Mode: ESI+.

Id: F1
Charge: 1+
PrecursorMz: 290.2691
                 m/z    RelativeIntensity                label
            290.2690                  999          precursor
            243.2509                   37
            242.2481                  291 C15H32NO+ loss of CH4O2
            174.1283                   30
            167.8483                   30
            129.0546                  288
            127.1116                   36            C8H15O+
            122.0812                  111          C4H12NO3+
            117.1339                   36
            106.0862                   52          C4H12NO2+
            104.0709                   30          C4H10NO2+
             90.9768                   31
             88.0758                   86           C4H10NO+
             77.9232                   29
             74.0604                  111            C3H8NO+
             60.0448                   36            C2H6NO+
             58.0657                   42             C3H8N+
             57.0704                   70              C4H9+
             56.0500                   57             C3H6N+
Assignment: Composition C16H36NO3+; not identified further. Estimated probability 0.98. It comes off at 246 s.
Structure candidates for C16H36NO3 [M]+, most likely first: 30% dodecyl-hydroxy-bis(2-hydroxyethyl)azanium, CCCCCCCCCCCC[N+](O)(CCO)CCO; 3% CCCCCCCCCCCC[N+](CO)(CO)CCO (in silico); 67% not listed

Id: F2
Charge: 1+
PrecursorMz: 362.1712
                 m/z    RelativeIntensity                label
            319.1289                   42 C16H19N2O5+ loss of C2H5N
            301.1187                  119 C16H17N2O4+ loss of C2H7NO
            284.1120                   46
            283.1080                  179 C16H15N2O3+ loss of C2H9NO2
            226.9519                   30
            194.0812                  140         C10H12NO3+
            165.0741                   69
            164.0707                  415          C9H10NO2+
            158.9643                   92
            151.0586                   44
            150.0551                  612           C8H8NO2+
            149.0235                   42            C8H5O3+
            133.0478                   58
            132.0445                  999            C8H6NO+
            106.0652                  110             C7H8N+
             90.9768                  215
             57.0704                   50              C4H9+
Assignment: C18H24N3O5+; most likely C18H20N2O5 as [M+NH4]+. No structure assigned. Likely class: Benzene and substituted derivatives. Estimated probability 0.97. It comes off at 221 s.
Structure candidates for C18H20N2O5 [M+NH4]+, most likely first: 22% COC(=O)Nc1ccc(Cc2ccc(NC(=O)OCCO)cc2)cc1 (in silico); 78% not listed

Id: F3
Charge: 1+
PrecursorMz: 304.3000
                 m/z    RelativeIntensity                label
            304.2999                  999          precursor
            213.2404                   37
            212.2374                  295 C14H30N+ loss of C7H8
            199.1691                   38
            111.1169                   49             C8H15+
             92.0576                   34
             91.0543                  494              C7H7+
             90.9767                  296
             69.0702                   23              C5H9+
             58.0656                  177             C3H8N+
Assignment: Benzododecinium, CCCCCCCCCCCC[N+](C)(C)Cc1ccccc1 or a close isomer (C21H38N, [M]+). Estimated probability 0.92. It comes off at 294 s.
Structure candidates for C21H38N [M]+, most likely first: 92% Benzododecinium, CCCCCCCCCCCC[N+](C)(C)Cc1ccccc1; 8% not listed

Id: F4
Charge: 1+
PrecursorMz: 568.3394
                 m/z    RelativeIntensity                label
            185.0766                   32
            184.0734                  999         C5H15NO4P+
            125.0000                   86           C2H6O4P+
            105.1105                   54
            104.1070                  813           C5H14NO+
             86.0966                  252            C5H12N+
             60.0812                   70            C3H10N+
Assignment: Level 3: LPC 22:6 | C30H50NO7P | [M+H]+. Double-bond position and branching are not determined. It comes off at 295 s.

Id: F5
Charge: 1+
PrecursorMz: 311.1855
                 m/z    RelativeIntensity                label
            311.1855                   82          precursor
            306.1256                   31
            293.1743                   34
            264.9166                   35
            255.1227                  132 C13H19O5+ loss of C4H8
            238.1157                  102
            237.1122                  857 C13H17O4+ loss of C4H10O
            210.1208                  128
            209.1172                  999          C12H17O3+
            191.1067                   52          C12H15O2+
            186.0373                   53
            156.0771                   67
            153.0547                  119            C8H9O3+
            113.0964                   31
            111.0441                   58            C6H7O2+
             57.0704                  153              C4H9+
Assignment: C17H27O5+; most likely C17H26O5 as [M+H]+. No structure assigned. Estimated probability 0.81. It comes off at 262 s.

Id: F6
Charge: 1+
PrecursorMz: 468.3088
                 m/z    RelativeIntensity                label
            468.3091                  127          precursor
            450.2979                   41 C22H45NO6P+ loss of H2O
            185.0771                   64
            184.0735                  999         C5H15NO4P+
            125.0000                   43           C2H6O4P+
            121.0648                   32
            105.1104                   57
            105.0700                  142              C8H9+
            104.1071                  982           C5H14NO+
             89.0599                   57            C4H9O2+
             86.0965                  162            C5H12N+
             60.0813                   44            C3H10N+
Assignment: Fragments are those of a lysophosphatidylcholine. Mass fits LPC 14:0, C22H46NO7P, as [M+H]+. The spectrum gives chain length, not branching or attachment site. It comes off at 276 s.

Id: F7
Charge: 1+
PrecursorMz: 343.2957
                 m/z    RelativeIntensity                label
            241.2359                  169
            240.2324                  999          C15H30NO+
             85.0286                  278            C4H5O2+
Assignment: Composition C19H39N2O3+; not identified further. Estimated probability 1.00. It comes off at 243 s.

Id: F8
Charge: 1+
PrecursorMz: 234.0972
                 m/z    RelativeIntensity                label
            234.0972                  276          precursor
            218.1107                   70
            217.1072                  326
            217.0974                  169
            215.0817                  166
            199.0869                   72
            192.0655                   75
            188.0919                  469 C8H14NO4+ loss of CH2O2
            175.0872                   62
            173.0813                  151 C8H13O4+ loss of CH3NO2
            173.0721                   56
            155.0707                   95 C8H11O3+ loss of CH5NO3
            143.9218                   68
            138.0552                   97 C7H8NO2+ loss of C2H8O4
            123.1306                   59
            111.0442                  157            C6H7O2+
            110.0603                   92            C6H8NO+
            101.0599                   92            C5H9O2+
             85.8841                   56
             81.0337                  201             C5H5O+
             80.0498                   60             C5H6N+
             73.0288                  999            C3H5O2+
             59.9781                   54
Assignment: Composition C9H16NO6+; not identified further. Estimated probability 0.97. It comes off at 242 s.
Structure candidates for C9H15NO6 [M+H]+, most likely first: 17% 2-[bis(2-formyloxyethyl)amino]ethyl formate, O=COCCN(CCOC=O)CCOC=O; 4% 2-[(1-carboxy-2-methylpropyl)amino]butanedioic acid, CC(C)C(NC(CC(=O)O)C(=O)O)C(=O)O; 3% 2-[[(1S)-1-carboxyethyl]amino]hexanedioic acid, CC(NC(CCCC(=O)O)C(=O)O)C(=O)O; 76% not listed

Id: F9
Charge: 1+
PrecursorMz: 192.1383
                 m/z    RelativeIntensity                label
            192.1384                  917          precursor
            135.1168                   30
            135.0440                  137
            133.0649                   50 C9H9O+ loss of C3H9N
            128.0195                  100
            120.0528                   86
            119.0493                  999 C8H7O+ loss of C4H11N
            108.0445                   41 C6H6NO+ loss of C6H12
            100.0757                   51 C5H10NO+ loss of C7H8
             98.0600                   31
             96.0444                   33
             73.0287                  119
             59.0496                   74             C3H7O+
             58.0656                   64             C3H8N+
Assignment: Composition C12H18NO+; not identified further. Estimated probability 1.00. It comes off at 225 s.

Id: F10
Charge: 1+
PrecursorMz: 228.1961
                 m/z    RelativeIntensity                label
            228.1955                  182          precursor
            193.1587                  329 C13H21O+ loss of H2O + NH3
            176.1516                  143
            175.1482                  776 C13H19+ loss of 2 H2O + NH3
            162.0733                   83
            160.0763                  337
            151.1484                  160 C11H19+ loss of C2H7NO2
            149.1326                   91 C11H17+ loss of C2H9NO2
            147.1169                  115 C11H15+ loss of C2H11NO2
            137.0961                  101
            133.1013                  298 C10H13+ loss of C3H13NO2
            123.1169                   90             C9H15+
            123.0803                   86            C8H11O+
            121.1012                   86             C9H13+
            119.0854                  221             C9H11+
            111.0805                  107            C7H11O+
            109.1013                  544             C8H13+
            100.1121                   88            C6H14N+
             97.1013                  323             C7H13+
             97.0648                  122             C6H9O+
             96.0890                  123
             95.0856                  999             C7H11+
             93.0699                  136              C7H9+
             83.0857                  451             C6H11+
             81.0701                  481              C6H9+
             69.0702                  195              C5H9+
             67.0547                  250              C5H7+
             55.0548                  227              C4H7+
Assignment: Composition C13H26NO2+; not identified further. Estimated probability 1.00. It comes off at 233 s.

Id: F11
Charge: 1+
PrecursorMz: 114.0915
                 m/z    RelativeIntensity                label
            114.0914                  999          precursor
             98.0965                   40
             97.0649                   42 C6H9O+ loss of NH3
             96.0808                  474 C6H10N+ loss of H2O
             90.9478                   34
             86.0602                  120 C4H8NO+ loss of C2H4
             85.0761                   37
             79.0544                   56 C6H7+ loss of H2O + NH3
             74.0967                   97
             72.9375                   90
             72.0811                  987 C4H10N+ loss of C2H2O
             71.0295                   93
             70.0655                  484 C4H8N+ loss of C2H4O
             69.0703                   51 C5H9+ loss of CH3NO
             69.0451                   31
             58.0656                  114 C3H8N+ loss of C3H4O
             56.0500                   42 C3H6N+ loss of C3H6O
             55.0548                  130 C4H7+ loss of C2H5NO
Assignment: C6H12NO+; most likely C6H11NO as [M+H]+. No structure assigned. Estimated probability 0.74. It comes off at 236 s.

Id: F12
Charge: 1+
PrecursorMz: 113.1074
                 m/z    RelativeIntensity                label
            113.1074                  491          precursor
             97.0844                   57
             96.0808                  999 C6H10N+ loss of NH3
             96.0445                   49
             95.0491                   36
             94.0653                   50
             90.9477                   52
             86.0602                  138
             85.0762                   81 C4H9N2+ loss of C2H4
             80.0345                   30
             79.0544                  107
             72.9374                  123
             72.0811                  381 C4H10N+ loss of C2H3N
             71.0688                   48
             71.0294                  139
             70.0655                  886 C4H8N+ loss of C2H5N
             69.0702                   55 C5H9+ loss of CH4N2
             69.0340                   31
             68.0499                   58 C4H6N+ loss of C2H7N
             67.0546                   42 C5H7+ loss of CH6N2
             58.0656                   95 C3H8N+ loss of C3H5N
             56.0500                   56 C3H6N+ loss of C3H7N
             55.0548                   50 C4H7+ loss of C2H6N2
             55.0183                   61
Assignment: Composition C6H13N2+; not identified further. Estimated probability 1.00. It comes off at 241 s.

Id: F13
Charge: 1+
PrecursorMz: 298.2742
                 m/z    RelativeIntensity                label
            281.2672                  186
            280.2637                  999 C18H34NO+ loss of H2O
            262.8599                   48
            262.2539                   71 C18H32N+ loss of 2 H2O
            250.2528                   62 C17H32N+ loss of CH4O2
            223.0104                   50
            176.0151                   49
            149.1327                   59            C11H17+
            123.1167                   53             C9H15+
            121.1011                   88             C9H13+
            121.0646                   60             C8H9O+
            111.0439                   51            C6H7O2+
            109.1012                  139             C8H13+
            107.0857                  126             C8H11+
             97.1013                   80             C7H13+
             97.0650                   56             C6H9O+
             95.0856                  131             C7H11+
             89.0597                   57
             83.0857                  150             C6H11+
             82.0653                  112             C5H8N+
             81.0701                  164              C6H9+
             79.0544                   63              C6H7+
             69.0703                  135              C5H9+
             67.0546                  183              C5H7+
             60.0812                   57            C3H10N+
             57.0704                   90              C4H9+
             56.0500                  156             C3H6N+
             55.0548                   97              C4H7+
Assignment: C18H36NO2+; most likely C18H35NO2 as [M+H]+. No structure assigned. Estimated probability 0.92. It comes off at 265 s.

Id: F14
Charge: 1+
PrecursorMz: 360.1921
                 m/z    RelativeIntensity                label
            319.1292                   60
            302.1220                   38
            301.1185                  163 C16H17N2O4+ loss of C3H9N
            165.0742                   36
            164.0708                  285          C9H10NO2+
            151.0584                   78
            150.0551                  999           C8H8NO2+
            132.0445                   65            C8H6NO+
            106.0652                  137             C7H8N+
Assignment: C19H26N3O4+; most likely C19H22N2O4 as [M+NH4]+. No structure assigned. Likely class: Benzene and substituted derivatives. Estimated probability 0.98. It comes off at 281 s.
Structure candidates for C19H22N2O4 [M+NH4]+, most likely first: 21% COC(=O)Nc1ccc(Cc2ccc(NC(=O)OC(C)C)cc2)cc1 (in silico); 5% CCCOC(=O)Nc1ccc(Cc2ccc(NC(=O)OC)cc2)cc1; 74% not listed

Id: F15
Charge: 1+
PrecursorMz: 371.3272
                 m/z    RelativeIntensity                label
            331.1425                   35
            311.2206                   53
            269.2673                  244
            268.2637                  999          C17H34NO+
            247.1214                   32
            121.1013                   31
             90.9767                  115
             86.0319                   91
             85.0286                  788            C4H5O2+
             81.0700                   46              C6H9+
             60.0812                   76            C3H10N+
Assignment: Composition C21H43N2O3+; not identified further. Estimated probability 1.00. It comes off at 271 s.

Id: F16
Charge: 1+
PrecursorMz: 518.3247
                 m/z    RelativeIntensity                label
            496.5683                   65
            481.4097                   72
            461.1343                   67
            357.1726                   62
            312.2157                   62
            184.0735                  974         C5H15NO4P+
            179.0724                   58
            158.8422                   59
            142.1348                   59
            104.1070                  999           C5H14NO+
             91.8931                   99
             90.9768                   53
             86.0966                  242            C5H12N+
             75.8860                   49
             75.8837                   59
             50.9032                   41
Assignment: LPC 18:3, C26H48NO7P, [M+H]+; lysophosphatidylcholine by its class-specific fragments. The chain is known only by its carbons and double bonds. It comes off at 280 s.

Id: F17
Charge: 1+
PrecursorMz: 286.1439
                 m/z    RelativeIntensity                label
            286.1440                  726          precursor
            202.0581                  117
            201.0547                  999 C12H9O3+ from *C(=O)C=CC=Cc1ccc2c(c1)OCO2
            173.0599                   36 C11H9O2+ from *C=CC=Cc1ccc2c(c1)OCO2
            171.0442                   52           C11H7O2+
            143.0493                   46            C10H7O+
            135.0441                  184            C8H7O2+
            115.0542                   31              C9H7+
            112.0758                   62 C6H10NO+ from *C(=O)N1CCCCC1
             84.0810                   32 C5H10N+ tetrahydropyridinium (piperidine type)
             69.0703                   33
Assignment: [M+H]+, C17H19NO3, O=C(C=CC=Cc1ccc2c(c1)OCO2)N1CCCCC1, Piperine [level 2]. It comes off at 266 s.

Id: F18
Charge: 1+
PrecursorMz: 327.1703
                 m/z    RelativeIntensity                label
            327.1705                  112          precursor
            273.1201                   48
            257.2987                   41
            246.1675                   44
            243.9657                   44
            220.2673                   35
            182.2269                   45
            179.1549                   44          C11H19N2+
            176.1070                  111          C11H14NO+
            165.0742                  168
            164.0708                  999          C9H10NO2+
            147.0767                   78         C5H11N2O3+
            132.0446                  249            C8H6NO+
            130.0501                  200           C5H8NO3+
            129.0660                  108          C5H9N2O2+
            106.0652                  461             C7H8N+
             98.9845                   40
             95.0856                   59             C7H11+
             74.0968                   41            C4H12N+
             65.0573                   33
             51.8996                   31
Assignment: C19H23N2O3+; most likely C19H22N2O3 as [M+H]+. No structure assigned. Likely class: Benzene and substituted derivatives. Estimated probability 0.95. It comes off at 254 s.
Structure candidates for C19H22N2O3 [M+H]+, most likely first: 44% COC(=O)Nc1ccc(Cc2ccc(NC(=O)C(C)C)cc2)cc1; 56% not listed

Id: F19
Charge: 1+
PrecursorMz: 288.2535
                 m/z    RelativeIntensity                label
            288.2535                  122          precursor
            228.2041                   31
            227.2008                  180 C14H27O2+ loss of C2H7NO
            107.0897                   43
            106.0864                  999          C4H12NO2+
             90.9767                   55
             88.0758                  531           C4H10NO+
             70.0655                   85             C4H8N+
Assignment: [M+H]+, C16H33NO3, OCCN(CCO)C(=O)CCCCCCCCCCC, Lauryl diethanolamide [level 2] The spectrum does not place double bonds or branches. It comes off at 275 s.

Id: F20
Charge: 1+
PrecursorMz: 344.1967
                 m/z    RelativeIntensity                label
            328.1743                   83
            327.1704                  469 C19H23N2O3+ loss of NH3
            176.1069                  171          C11H14NO+
            165.0741                   39
            164.0707                  999          C9H10NO2+
            133.9961                   31
            133.0858                   32
            132.0443                  168            C8H6NO+
            123.1172                   37
            109.1014                   51             C8H13+
            106.0652                  424             C7H8N+
             99.1248                   41
             95.0855                   40
             89.0598                   39
             86.0318                   45
             85.0286                  752            C4H5O2+
             60.0813                   71            C3H10N+
             57.0705                   32
Assignment: C19H26N3O3+; most likely C19H22N2O3 as [M+NH4]+. No structure assigned. Estimated probability 0.95. It comes off at 253 s.
Structure candidates for C19H22N2O3 [M+NH4]+, most likely first: 47% COC(=O)Nc1ccc(Cc2ccc(NC(=O)C(C)C)cc2)cc1; 4% CCCC(=O)Nc1ccc(Cc2ccc(NC(=O)OC)cc2)cc1 (in silico); 49% not listed

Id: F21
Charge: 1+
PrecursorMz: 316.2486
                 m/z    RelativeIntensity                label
            316.2483                  383          precursor
            257.1748                   91 C14H25O4+ loss of C3H9N
            155.1434                   36           C10H19O+
             85.0286                  999            C4H5O2+
             81.0702                   32              C6H9+
             60.0813                  126            C3H10N+
Assignment: Lipid CAR 10:0 (C17H33NO4, [M+H]+), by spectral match. Branching and the place of the chain on the backbone are not determined. It comes off at 229 s.

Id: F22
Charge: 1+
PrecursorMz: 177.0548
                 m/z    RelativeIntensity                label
            160.0759                   43
            159.0922                   37
            154.0506                   31
            150.0920                   39
            150.0268                  107
            149.0235                  999 C8H5O3+ loss of C2H4
            135.0554                   35
            119.0492                   89 C8H7O+ loss of C2H2O2
             91.0543                   36
             88.0218                   54
             81.0336                   37
             73.0287                   48            C3H5O2+
             58.0657                   49
Assignment: Composition C10H9O3+; not identified further. Possibly formed in the source. Estimated probability 0.96. It comes off at 255 s.

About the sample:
Source: Homo sapiens
Mass spectrometer: Q Exactive
Study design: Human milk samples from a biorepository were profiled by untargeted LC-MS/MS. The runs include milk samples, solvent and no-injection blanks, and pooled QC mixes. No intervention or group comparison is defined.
This injection: material: human milk
MassIVE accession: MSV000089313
